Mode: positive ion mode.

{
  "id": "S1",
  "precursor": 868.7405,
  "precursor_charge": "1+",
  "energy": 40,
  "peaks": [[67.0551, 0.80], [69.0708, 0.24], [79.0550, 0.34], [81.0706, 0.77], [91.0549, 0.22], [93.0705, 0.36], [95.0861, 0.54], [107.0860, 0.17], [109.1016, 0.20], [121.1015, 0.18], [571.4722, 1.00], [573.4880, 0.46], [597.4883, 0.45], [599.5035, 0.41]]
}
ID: triacylglycerol; TG 52:6; C55H94O6; [M+NH4]+. Only the total of carbons and double bonds is known. Elutes at 15.1 min.
Peak assignments: 67.0551: C5H7+; 69.0708: C5H9+; 79.0550: C6H7+; 81.0706: C6H9+; 91.0549: C7H7+; 93.0705: C7H9+; 95.0861: C7H11+; 107.0860: C8H11+; 109.1016: C8H13+; 121.1015: C9H13+; 597.4883: C39H65O4+

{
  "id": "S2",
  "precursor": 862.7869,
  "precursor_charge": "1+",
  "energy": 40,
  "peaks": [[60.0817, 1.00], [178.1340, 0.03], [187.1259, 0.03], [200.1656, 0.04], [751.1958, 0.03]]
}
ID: Ion formula C54H104NO6+; adduct and structure open. Confidence 0.90. Elutes at 15.6 min.
Peak assignments: 60.0817: C3H10N+

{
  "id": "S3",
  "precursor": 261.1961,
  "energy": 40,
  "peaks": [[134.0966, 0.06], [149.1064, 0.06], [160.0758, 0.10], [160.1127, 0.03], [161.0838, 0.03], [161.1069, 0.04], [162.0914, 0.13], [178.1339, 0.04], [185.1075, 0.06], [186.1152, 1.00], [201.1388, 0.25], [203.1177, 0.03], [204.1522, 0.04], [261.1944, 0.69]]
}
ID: No annotation. Elutes at 15.7 min.

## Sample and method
Sample origin: Mus musculus
Instrument: Thermo Q Exactive Plus Orbitrap
Treatment: sham surgery (control)
Time: 8 weeks post-surgery
Material: heart
Genotype: Fgf21 floxed control (wild type)
Method: positive ion mode, reversed phase C18
Sample metadata: surgery: Sham
Dataset: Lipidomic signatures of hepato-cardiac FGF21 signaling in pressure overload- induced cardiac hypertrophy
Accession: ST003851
